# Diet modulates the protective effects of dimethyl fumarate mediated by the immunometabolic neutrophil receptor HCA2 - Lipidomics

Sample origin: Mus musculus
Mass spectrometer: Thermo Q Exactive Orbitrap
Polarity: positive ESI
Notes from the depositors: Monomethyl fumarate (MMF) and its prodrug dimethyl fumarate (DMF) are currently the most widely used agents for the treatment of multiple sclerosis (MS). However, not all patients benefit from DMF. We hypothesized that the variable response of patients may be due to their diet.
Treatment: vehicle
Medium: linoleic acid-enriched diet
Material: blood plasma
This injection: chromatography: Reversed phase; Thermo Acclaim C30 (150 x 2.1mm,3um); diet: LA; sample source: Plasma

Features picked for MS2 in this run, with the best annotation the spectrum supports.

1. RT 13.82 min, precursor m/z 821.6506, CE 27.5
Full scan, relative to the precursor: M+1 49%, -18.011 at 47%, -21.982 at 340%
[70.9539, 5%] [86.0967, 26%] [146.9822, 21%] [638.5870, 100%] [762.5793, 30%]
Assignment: Ion C46H91N2NaO6P+, likely [M+Na]+ of C46H91N2O6P; structure open.
Peaks:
  86.0967: C5H12N+
  146.9822: C2H5NaO4P+
  762.5793: C43H82NNaO6P+ (C3H9N lost)

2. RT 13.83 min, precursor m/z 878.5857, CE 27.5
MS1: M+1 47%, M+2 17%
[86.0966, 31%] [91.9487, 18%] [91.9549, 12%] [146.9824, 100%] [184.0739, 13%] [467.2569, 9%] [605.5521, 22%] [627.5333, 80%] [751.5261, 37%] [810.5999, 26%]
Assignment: Unassigned.

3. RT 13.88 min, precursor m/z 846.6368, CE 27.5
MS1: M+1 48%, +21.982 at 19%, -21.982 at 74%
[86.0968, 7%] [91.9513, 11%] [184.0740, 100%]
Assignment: Level 3: PC O-42:7 | C50H88NO7P | [M+H]+.
Peaks:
  86.0968: C5H12N+
  184.0740: C5H15NO4P+

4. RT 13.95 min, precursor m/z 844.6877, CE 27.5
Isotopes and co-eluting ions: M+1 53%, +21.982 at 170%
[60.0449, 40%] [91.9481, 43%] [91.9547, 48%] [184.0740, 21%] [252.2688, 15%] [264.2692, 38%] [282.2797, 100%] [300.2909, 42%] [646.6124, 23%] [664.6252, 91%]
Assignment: Ion C48H94NO10+, likely [M+H]+ of C48H93NO10; structure open.
Peaks:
  60.0449: C2H6NO+
  252.2688: C17H34N+
  264.2692: C18H34N+
  282.2797: C18H36NO+
  300.2909: C18H38NO2+
  646.6124: C42H80NO3+
  664.6252: C42H82NO4+

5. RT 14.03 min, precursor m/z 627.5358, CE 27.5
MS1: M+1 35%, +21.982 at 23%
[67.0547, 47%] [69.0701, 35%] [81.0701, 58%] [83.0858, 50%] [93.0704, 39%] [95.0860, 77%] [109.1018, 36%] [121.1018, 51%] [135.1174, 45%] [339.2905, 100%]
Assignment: Ion C41H71O4+, likely [M+H-H2O]+ of C41H72O5; structure open.
Peaks:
  67.0547: C5H7+
  69.0701: C5H9+
  81.0701: C6H9+
  83.0858: C6H11+
  93.0704: C7H9+
  95.0860: C7H11+
  109.1018: C8H13+
  121.1018: C9H13+
  135.1174: C10H15+
  339.2905: C21H39O3+

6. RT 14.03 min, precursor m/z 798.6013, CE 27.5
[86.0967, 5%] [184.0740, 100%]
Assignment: Ion C45H85NO8P+, likely [M+H]+ of C45H84NO8P; structure open.
Peaks:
  86.0967: C5H12N+
  184.0740: C5H15NO4P+

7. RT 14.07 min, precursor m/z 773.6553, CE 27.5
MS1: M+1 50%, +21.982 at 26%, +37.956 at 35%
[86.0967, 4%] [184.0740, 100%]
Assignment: [M+H]+ of SM 39:1;O2, C44H89N2O6P.
Peaks:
  86.0967: C5H12N+
  184.0740: C5H15NO4P+

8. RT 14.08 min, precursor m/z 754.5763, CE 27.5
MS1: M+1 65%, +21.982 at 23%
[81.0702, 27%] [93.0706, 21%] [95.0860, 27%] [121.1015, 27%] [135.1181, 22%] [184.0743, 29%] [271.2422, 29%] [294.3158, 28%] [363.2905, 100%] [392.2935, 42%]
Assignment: Ion formula C43H81NO7P+; adduct and structure open.
Peaks:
  81.0702: C6H9+
  93.0706: C7H9+
  95.0860: C7H11+
  121.1015: C9H13+
  135.1181: C10H15+
  184.0743: C5H15NO4P+
  271.2422: C20H31+
  294.3158: C20H40N+
  363.2905: C23H39O3+

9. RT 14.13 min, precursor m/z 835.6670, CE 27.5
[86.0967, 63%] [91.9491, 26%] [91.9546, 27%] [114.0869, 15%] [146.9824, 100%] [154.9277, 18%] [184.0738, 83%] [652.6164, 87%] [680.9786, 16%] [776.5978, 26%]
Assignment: [M+Na]+ of SM 42:2;O2, C47H93N2O6P. Another ion of the same compound would help confirm this.
Peaks:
  86.0967: C5H12N+
  146.9824: C2H5NaO4P+
  776.5978: C44H84NNaO6P+ (C3H9N lost)

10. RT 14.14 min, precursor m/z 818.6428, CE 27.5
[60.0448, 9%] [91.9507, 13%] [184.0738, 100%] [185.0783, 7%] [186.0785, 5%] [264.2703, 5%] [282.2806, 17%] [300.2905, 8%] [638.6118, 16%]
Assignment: Ion formula C47H90NNaO6P+; adduct and structure open. Another ion of the same compound would help confirm this.
Peaks:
  60.0448: C2H6NO+
  264.2703: C18H34N+
  282.2806: C18H36NO+
  300.2905: C18H38NO2+

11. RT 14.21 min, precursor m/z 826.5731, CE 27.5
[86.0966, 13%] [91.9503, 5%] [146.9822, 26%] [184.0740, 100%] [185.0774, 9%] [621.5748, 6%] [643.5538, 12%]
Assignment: Ion formula C47H82NNaO7P+; adduct and structure open. Another ion of the same compound would help confirm this.
Peaks:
  86.0966: C5H12N+
  146.9822: C2H5NaO4P+

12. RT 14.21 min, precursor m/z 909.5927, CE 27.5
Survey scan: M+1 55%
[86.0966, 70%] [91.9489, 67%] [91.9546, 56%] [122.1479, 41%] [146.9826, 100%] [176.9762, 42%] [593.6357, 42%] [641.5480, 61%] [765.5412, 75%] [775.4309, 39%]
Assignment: Unassigned.

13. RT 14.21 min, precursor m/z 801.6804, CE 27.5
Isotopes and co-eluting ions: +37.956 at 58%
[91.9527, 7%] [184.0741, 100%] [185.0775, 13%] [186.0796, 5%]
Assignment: sphingomyelin; SM 41:1;O2; C46H93N2O6P; [M+H]+. Only the total of carbons and double bonds is known.
Peaks:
  184.0741: C5H15NO4P+

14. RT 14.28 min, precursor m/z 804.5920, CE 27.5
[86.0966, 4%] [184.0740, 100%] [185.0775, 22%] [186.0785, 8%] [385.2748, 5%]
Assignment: Ion C47H83NO7P+, likely [M+H]+ of C47H82NO7P; structure open.
Peaks:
  86.0966: C5H12N+
  184.0740: C5H15NO4P+

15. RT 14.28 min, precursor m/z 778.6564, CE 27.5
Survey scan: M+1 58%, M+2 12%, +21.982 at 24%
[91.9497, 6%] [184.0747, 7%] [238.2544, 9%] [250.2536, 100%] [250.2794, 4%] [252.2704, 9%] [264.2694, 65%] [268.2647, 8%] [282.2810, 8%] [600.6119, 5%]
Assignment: Ion C47H88NO7+, likely [M+H-H2O]+ of C47H89NO8; structure open.
Peaks:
  184.0747: C12H10NO+
  238.2544: C16H32N+
  250.2536: C17H32N+
  252.2704: C17H34N+
  264.2694: C18H34N+
  268.2647: C17H34NO+
  282.2810: C18H36NO+
  600.6119: C41H78NO+

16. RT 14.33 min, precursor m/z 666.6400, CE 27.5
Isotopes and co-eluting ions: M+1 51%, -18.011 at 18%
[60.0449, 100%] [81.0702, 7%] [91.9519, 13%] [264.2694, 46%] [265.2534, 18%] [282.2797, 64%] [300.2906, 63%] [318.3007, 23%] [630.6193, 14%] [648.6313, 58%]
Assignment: Ion C42H84NO4+, likely [M+H]+ of C42H83NO4; structure open.
Peaks:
  60.0449: C2H6NO+
  81.0702: C6H9+
  264.2694: C18H34N+
  265.2534: C18H33O+
  282.2797: C18H36NO+
  300.2906: C18H38NO2+
  318.3007: C18H40NO3+
  630.6193: C42H80NO2+ (2 H2O lost)
  648.6313: C42H82NO3+ (H2O lost)

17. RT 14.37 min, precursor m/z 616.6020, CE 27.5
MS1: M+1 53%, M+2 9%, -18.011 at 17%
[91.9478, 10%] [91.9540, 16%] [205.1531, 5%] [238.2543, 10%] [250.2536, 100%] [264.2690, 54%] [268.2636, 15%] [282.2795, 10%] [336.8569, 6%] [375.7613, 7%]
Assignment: ceramide; Cer 41:2;O2; C41H79NO3; [M+H-H2O]+.
Peaks:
  238.2543: C16H32N+
  250.2536: C17H32N+
  264.2690: C18H34N+
  268.2636: C17H34NO+
  282.2795: C18H36NO+

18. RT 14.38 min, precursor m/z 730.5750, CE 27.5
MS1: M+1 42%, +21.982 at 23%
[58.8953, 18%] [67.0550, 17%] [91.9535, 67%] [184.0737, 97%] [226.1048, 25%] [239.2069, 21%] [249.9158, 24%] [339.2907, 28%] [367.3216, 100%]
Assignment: Ion formula C41H81NO7P+; adduct and structure open.
Peaks:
  67.0550: C5H7+
  184.0737: C5H15NO4P+
  339.2907: C21H39O3+
  367.3216: C23H43O3+

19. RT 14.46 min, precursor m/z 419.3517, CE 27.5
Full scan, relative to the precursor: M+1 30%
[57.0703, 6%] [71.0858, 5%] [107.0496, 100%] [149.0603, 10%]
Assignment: Ion formula C27H47O3+; adduct and structure open. Class: Fatty Acyls.
Peaks:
  57.0703: C4H9+
  71.0858: C5H11+
  107.0496: C7H7O+
  149.0603: C9H9O2+

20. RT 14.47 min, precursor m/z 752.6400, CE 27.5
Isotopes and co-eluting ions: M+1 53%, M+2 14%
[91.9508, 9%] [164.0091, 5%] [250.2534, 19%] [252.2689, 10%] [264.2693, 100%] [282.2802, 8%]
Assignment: [M+H-H2O]+ of HexCer 39:1;O2, C45H87NO8.
Peaks:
  250.2534: C17H32N+
  252.2689: C17H34N+
  264.2693: C18H34N+
  282.2802: C18H36NO+

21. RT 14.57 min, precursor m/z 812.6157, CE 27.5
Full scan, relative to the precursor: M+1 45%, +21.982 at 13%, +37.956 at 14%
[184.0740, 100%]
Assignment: PC 38:3, C46H86NO8P, [M+H]+; phosphatidylcholine by its class-specific fragments.
Peaks:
  184.0740: C5H15NO4P+

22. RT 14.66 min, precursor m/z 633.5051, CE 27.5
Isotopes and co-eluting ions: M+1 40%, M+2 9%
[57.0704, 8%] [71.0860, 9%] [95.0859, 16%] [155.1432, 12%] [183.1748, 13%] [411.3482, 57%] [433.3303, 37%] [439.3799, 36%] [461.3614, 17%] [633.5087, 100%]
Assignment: Tentative composition C37H70NaO6+.
Peaks:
  57.0704: C4H9+
  71.0860: C5H11+
  95.0859: C7H11+
  155.1432: C10H19O+
  183.1748: C12H23O+
  433.3303: C25H46NaO4+
  461.3614: C27H50NaO4+
  633.5087: precursor

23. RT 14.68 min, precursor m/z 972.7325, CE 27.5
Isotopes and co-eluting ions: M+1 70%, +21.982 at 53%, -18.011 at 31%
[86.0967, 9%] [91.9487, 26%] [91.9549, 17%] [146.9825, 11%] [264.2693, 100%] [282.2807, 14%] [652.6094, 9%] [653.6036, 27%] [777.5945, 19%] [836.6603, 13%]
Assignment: [M+H]+ of Hex2Cer 42:2;O2, C54H101NO13.
Peaks:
  86.0967: C5H12N+
  264.2693: C18H34N+
  282.2807: C18H36NO+
  836.6603: C49H90NO9+

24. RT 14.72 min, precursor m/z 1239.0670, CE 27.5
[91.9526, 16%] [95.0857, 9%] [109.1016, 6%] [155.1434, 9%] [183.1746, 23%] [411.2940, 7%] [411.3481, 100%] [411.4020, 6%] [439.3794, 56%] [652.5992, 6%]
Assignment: Tentative composition C74H144NO12+.
Peaks:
  95.0857: C7H11+
  109.1016: C8H13+
  155.1434: C10H19O+
  183.1746: C12H23O+
  411.3481: C25H47O4+
  411.4020: C30H51+
  439.3794: C27H51O4+

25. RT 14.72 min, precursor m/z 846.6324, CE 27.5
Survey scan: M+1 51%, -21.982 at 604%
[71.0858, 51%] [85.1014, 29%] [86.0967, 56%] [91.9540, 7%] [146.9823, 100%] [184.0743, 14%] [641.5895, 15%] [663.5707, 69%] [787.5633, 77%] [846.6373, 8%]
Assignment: Ion C48H90NNaO7P+, likely [M+Na]+ of C48H90NO7P; structure open.
Peaks:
  71.0858: C5H11+
  85.1014: C6H13+
  86.0967: C5H12N+
  146.9823: C2H5NaO4P+
  787.5633: C45H81NaO7P+ (C3H9N lost)
  846.6373: precursor

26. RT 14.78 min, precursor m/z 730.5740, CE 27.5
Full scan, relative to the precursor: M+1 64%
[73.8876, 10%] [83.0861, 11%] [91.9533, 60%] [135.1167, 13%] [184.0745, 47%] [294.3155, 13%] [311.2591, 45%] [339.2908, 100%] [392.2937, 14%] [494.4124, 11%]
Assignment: Ion formula C41H81NO7P+; adduct and structure open.
Peaks:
  83.0861: C6H11+
  135.1167: C10H15+
  184.0745: C5H15NO4P+
  294.3155: C20H40N+
  311.2591: C19H35O3+
  339.2908: C21H39O3+

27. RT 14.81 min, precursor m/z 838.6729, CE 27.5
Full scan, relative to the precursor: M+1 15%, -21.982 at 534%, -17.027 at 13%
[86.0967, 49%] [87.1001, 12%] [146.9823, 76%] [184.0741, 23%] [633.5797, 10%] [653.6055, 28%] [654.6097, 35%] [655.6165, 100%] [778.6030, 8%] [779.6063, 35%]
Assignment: Ion formula C46H94N3NaO6P+; adduct and structure open. Another ion of the same compound would help confirm this.
Peaks:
  86.0967: C5H12N+
  146.9823: C2H5NaO4P+
  779.6063: C43H85N2NaO6P+ (C3H9N lost)

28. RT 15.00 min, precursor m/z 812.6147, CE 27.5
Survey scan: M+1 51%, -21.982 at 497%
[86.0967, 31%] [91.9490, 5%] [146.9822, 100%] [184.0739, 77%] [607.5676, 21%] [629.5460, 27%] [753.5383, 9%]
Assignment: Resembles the [M+Na]+ spectrum of PC 34:1 (m/z 782.5670); the precursor differs by +C2H6. 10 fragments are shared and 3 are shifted. Ion C44H88NNaO8P+, neutral C44H88NO8P. The link is tentative.
Peaks:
  86.0967: C5H12N+
  146.9822: C2H5NaO4P+
  753.5383: C41H79NaO8P+ (C3H9N lost)

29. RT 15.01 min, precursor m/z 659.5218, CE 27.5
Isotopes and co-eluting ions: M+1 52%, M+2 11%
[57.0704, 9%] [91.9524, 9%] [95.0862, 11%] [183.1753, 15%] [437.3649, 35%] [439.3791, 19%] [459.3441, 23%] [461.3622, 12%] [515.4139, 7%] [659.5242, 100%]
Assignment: Ion C39H72NaO6+, likely [M+Na]+ of C39H72O6; structure open.
Peaks:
  57.0704: C4H9+
  95.0862: C7H11+
  183.1753: C12H23O+
  459.3441: C27H48NaO4+
  659.5242: precursor

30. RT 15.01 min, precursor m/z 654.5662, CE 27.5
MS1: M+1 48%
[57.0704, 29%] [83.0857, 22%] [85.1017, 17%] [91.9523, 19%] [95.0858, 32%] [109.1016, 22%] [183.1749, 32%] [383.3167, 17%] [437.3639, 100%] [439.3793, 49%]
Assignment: Lipid: TG 36:1 (C39H72O6, [M+NH4]+). Sum composition; the individual chains are not resolved.
Peaks:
  57.0704: C4H9+
  83.0857: C6H11+
  85.1017: C6H13+
  95.0858: C7H11+
  109.1016: C8H13+
  183.1749: C12H23O+
  383.3167: C23H43O4+
  437.3639: C27H49O4+
  439.3793: C27H51O4+
